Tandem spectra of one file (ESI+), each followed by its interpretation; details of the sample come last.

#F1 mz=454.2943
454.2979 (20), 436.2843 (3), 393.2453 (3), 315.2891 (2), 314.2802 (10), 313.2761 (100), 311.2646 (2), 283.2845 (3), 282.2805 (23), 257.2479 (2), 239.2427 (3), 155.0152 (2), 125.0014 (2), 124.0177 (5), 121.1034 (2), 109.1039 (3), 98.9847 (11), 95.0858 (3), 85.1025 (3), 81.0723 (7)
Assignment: LPE 16:0, C21H44NO7P, [M+H]+; lysophosphatidylethanolamine by its class-specific fragments. Observed at 177 s.
Assigned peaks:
- 454.2979 = C21H45NO7P+ (precursor)
- 313.2761 = C19H37O3+
- 282.2805 = C18H36NO+
- 98.9847 = H4O4P+

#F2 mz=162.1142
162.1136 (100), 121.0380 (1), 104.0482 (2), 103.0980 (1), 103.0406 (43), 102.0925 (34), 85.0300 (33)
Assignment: Composition C7H16NO3+; not identified further. (p = 1.00). Observed at 17 s.
Assigned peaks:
- 162.1136 = C7H16NO3+ (precursor)
- 103.0406 = C4H7O3+ (C3H9N lost)
- 102.0925 = C5H12NO+ (C2H4O2 lost)
- 85.0300 = C4H5O2+ (C3H11NO lost)

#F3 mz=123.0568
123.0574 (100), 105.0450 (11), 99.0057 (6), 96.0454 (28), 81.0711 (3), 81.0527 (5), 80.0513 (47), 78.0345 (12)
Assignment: Putatively Isonicotinamide (C6H6N2O, [M+H]+): NC(=O)c1ccncc1 Alternative with the same formula: Nicotinamide (N=C(O)c1cccnc1). Observed at 71 s.
Assigned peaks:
- 105.0450 = C6H5N2+ (H2O lost)
- 96.0454 = C5H6NO+ (HCN lost)
- 80.0513 = C5H6N+ (HNCO lost)
- 78.0345 = C5H4N+ (CH3NO lost)

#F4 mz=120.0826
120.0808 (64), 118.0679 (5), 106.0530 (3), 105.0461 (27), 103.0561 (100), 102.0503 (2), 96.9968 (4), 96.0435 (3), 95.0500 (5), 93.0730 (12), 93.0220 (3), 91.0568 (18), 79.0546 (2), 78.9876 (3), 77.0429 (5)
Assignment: No confident match or formula. Observed at 52 s.

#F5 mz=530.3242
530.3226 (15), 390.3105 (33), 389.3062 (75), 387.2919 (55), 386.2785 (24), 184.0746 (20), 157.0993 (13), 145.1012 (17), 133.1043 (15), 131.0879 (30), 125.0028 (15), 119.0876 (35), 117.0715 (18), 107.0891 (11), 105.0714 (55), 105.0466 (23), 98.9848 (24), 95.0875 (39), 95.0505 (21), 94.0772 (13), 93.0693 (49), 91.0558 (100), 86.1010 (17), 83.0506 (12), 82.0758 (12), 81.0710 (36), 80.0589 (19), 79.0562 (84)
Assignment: Composition C27H49NO7P+; not identified further. Class: Glycerophospholipids. (p = 0.99). Observed at 189 s.
Assigned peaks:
- 530.3226 = C27H49NO7P+ (precursor)
- 389.3062 = C25H41O3+
- 387.2919 = C25H39O3+
- 386.2785 = C21H41NO3P+
- 145.1012 = C11H13+
- 117.0715 = C9H9+
- 105.0714 = C8H9+
- 98.9848 = H4O4P+
- 95.0505 = C6H7O+
- 93.0693 = C7H9+
- 91.0558 = C7H7+
- 83.0506 = C5H7O+
- 81.0710 = C6H9+

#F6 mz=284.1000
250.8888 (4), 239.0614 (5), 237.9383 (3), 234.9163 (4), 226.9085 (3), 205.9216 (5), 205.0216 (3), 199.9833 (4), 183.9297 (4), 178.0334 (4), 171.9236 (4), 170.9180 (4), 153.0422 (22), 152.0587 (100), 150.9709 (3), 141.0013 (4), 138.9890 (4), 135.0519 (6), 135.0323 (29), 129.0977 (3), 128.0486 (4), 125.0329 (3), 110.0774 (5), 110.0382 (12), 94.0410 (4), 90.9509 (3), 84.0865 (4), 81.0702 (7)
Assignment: C10H14N5O5+; most likely C10H13N5O5 as [M+H]+. No structure assigned. Class: Purine nucleosides. (p = 0.94). Observed at 29 s.
Assigned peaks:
- 81.0702 = C6H9+
Ranked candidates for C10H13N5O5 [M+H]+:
- 0.41 Guanosine, Nc1nc2c(ncn2C2OC(CO)C(O)C2O)c(=O)[nH]1
- 0.59 not listed

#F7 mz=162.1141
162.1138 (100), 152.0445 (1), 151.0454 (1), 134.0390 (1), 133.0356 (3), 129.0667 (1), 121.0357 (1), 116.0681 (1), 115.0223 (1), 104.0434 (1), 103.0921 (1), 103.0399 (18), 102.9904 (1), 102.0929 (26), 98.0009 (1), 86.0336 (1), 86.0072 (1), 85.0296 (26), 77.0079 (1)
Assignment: Composition C7H16NO3+; not identified further. (p = 1.00). Observed at 20 s.
Assigned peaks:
- 162.1138 = C7H16NO3+ (precursor)
- 103.0399 = C4H7O3+ (C3H9N lost)
- 102.0929 = C5H12NO+ (C2H4O2 lost)
- 85.0296 = C4H5O2+ (C3H11NO lost)

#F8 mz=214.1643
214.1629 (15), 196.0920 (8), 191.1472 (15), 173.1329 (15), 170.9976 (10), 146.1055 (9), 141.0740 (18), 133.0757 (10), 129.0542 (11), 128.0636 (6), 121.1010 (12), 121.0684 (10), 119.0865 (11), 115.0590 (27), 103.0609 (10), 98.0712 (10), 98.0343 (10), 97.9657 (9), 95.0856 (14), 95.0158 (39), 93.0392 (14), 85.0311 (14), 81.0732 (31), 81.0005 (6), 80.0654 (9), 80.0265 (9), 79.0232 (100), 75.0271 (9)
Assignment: No confident match or formula. Observed at 159 s.

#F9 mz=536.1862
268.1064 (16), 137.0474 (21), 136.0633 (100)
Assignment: No annotation. Observed at 34 s.

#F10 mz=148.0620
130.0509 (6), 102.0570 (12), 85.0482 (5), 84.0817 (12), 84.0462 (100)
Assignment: Neutral formula C5H9NO4 ([M+H]+); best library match glutamic acid, SMILES NC(CCC(=O)O)C(=O)O. Observed at 24 s.
Assigned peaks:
- 130.0509 = C5H8NO3+ (H2O lost)
- 84.0462 = C4H6NO+ (CH2O2 + H2O lost)

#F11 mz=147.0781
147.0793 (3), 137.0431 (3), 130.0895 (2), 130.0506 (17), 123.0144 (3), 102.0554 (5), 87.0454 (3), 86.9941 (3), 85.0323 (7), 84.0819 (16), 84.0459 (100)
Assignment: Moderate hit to Glutamine, N=C(O)CCC(N)C(=O)O; C5H10N2O3 as [M+H]+. The formula is firmer than the structure. Observed at 25 s.
Assigned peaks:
- 130.0506 = C5H8NO3+ (NH3 lost)
- 102.0554 = C4H8NO2+ (CH3NO lost)
- 84.0459 = C4H6NO+ (CH5NO2 lost)

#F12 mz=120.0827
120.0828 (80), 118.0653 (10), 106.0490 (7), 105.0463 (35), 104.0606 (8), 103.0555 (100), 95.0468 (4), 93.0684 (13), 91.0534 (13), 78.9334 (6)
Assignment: No annotation. Observed at 44 s.

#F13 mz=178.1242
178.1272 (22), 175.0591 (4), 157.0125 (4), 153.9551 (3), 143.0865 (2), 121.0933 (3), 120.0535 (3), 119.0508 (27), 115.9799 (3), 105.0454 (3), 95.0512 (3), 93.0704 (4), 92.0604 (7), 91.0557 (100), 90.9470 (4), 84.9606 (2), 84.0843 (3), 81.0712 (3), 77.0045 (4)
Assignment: Composition C11H16NO+; not identified further. (p = 0.99). Observed at 134 s.
Assigned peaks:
- 119.0508 = C8H7O+ (C3H9N lost)
- 91.0557 = C7H7+ (C4H9NO lost)
Ranked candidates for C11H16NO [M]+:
- 0.38 (2-formylphenyl)methyl-trimethylazanium, C[N+](C)(C)Cc1ccccc1C=O
- 0.25 (4-formylphenyl)methyl-trimethylazanium, C[N+](C)(C)Cc1ccc(C=O)cc1
- 0.05 trimethyl-(2-oxo-1-phenylethyl)azanium, C[N+](C)(C)C(C=O)c1ccccc1
- 0.05 trimethyl(phenacyl)azanium, C[N+](C)(C)CC(=O)c1ccccc1
- 0.27 not listed

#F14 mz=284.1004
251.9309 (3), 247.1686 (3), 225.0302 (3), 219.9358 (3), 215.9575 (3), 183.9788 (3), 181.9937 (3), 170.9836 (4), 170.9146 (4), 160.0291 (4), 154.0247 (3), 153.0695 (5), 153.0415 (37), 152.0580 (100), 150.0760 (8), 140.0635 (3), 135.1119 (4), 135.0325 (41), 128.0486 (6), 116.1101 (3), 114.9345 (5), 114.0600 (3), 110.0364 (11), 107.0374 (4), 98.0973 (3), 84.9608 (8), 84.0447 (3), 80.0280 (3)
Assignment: C10H14N5O5+; most likely C10H13N5O5 as [M+H]+. No structure assigned. (p = 0.94). Observed at 31 s.
Assigned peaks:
- 153.0415 = C5H5N4O2+
Ranked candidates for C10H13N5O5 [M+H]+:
- 0.41 Guanosine, Nc1nc2c(ncn2C2OC(CO)C(O)C2O)c(=O)[nH]1
- 0.59 not listed

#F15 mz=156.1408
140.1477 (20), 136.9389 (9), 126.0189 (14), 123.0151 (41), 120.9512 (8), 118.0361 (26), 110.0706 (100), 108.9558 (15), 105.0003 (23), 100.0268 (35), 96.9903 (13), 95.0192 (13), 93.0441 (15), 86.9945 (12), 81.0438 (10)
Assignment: No confident match or formula. Observed at 24 s.

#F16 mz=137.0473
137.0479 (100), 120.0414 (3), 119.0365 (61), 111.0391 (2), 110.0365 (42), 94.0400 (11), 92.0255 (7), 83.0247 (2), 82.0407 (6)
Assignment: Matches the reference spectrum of Hypoxanthine. Formula C5H4N4O, ion [M+H]+, structure Oc1ncnc2[nH]cnc12. Observed at 40 s.
Assigned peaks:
- 119.0365 = C5H3N4+ (H2O lost)
- 110.0365 = C4H4N3O+ (HCN lost)
- 94.0400 = C4H4N3+ (HNCO lost)
- 92.0255 = C4H2N3+ (CH3NO lost)
- 82.0407 = C3H4N3+ (C2HNO lost)

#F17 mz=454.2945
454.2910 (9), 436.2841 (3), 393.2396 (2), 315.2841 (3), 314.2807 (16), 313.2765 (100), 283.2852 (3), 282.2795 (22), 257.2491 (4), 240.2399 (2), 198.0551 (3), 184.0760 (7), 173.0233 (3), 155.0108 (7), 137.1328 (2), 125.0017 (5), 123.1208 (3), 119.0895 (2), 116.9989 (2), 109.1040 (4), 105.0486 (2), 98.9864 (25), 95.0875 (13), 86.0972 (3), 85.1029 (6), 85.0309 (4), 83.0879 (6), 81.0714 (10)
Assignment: Composition C21H45NO7P+; not identified further. Class: Glycerophospholipids. (p = 1.00). Observed at 180 s.
Assigned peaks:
- 454.2910 = C21H45NO7P+ (precursor)
- 313.2765 = C19H37O3+
- 282.2795 = C18H36NO+
- 257.2491 = C16H33O2+
- 184.0760 = C12H10NO+
- 155.0108 = C3H8O5P+
- 85.1029 = C6H13+
- 81.0714 = C6H9+

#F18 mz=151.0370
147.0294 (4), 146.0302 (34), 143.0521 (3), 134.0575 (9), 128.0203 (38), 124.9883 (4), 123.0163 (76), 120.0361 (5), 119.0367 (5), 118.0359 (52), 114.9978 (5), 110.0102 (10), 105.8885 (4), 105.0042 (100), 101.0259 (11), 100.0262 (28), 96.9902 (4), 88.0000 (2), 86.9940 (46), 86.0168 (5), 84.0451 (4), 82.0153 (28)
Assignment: Unknown. Observed at 18 s.

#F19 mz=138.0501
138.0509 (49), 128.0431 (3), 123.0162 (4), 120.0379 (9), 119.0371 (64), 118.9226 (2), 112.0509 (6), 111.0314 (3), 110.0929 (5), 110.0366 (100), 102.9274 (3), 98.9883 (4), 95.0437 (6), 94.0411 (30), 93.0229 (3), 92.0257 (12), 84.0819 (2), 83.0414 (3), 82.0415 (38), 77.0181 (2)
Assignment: No confident match or formula. Observed at 28 s.

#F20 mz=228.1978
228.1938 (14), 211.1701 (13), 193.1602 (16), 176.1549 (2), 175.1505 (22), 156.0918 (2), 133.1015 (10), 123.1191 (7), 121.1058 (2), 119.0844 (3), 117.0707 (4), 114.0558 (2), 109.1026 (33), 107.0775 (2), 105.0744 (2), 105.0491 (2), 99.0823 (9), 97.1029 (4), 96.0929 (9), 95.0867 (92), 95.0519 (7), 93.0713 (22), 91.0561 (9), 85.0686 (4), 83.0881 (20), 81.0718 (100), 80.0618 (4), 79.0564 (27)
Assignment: Composition C13H26NO2+; not identified further. (p = 0.98). Observed at 158 s.
Assigned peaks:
- 228.1938 = C13H26NO2+ (precursor)
- 211.1701 = C13H23O2+ (NH3 lost)
- 193.1602 = C13H21O+ (H2O + NH3 lost)
- 133.1015 = C10H13+ (C3H13NO2 lost)
- 117.0707 = C9H9+
- 109.1026 = C8H13+
- 99.0823 = C6H11O+
- 95.0867 = C7H11+
- 93.0713 = C7H9+
- 91.0561 = C7H7+
- 81.0718 = C6H9+

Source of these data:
Sample origin: Mus musculus
MS platform: maXis
Study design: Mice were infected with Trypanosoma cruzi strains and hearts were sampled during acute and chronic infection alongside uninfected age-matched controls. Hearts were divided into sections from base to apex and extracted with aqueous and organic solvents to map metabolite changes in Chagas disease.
Material: heart tissue
Health: uninfected control
Dataset: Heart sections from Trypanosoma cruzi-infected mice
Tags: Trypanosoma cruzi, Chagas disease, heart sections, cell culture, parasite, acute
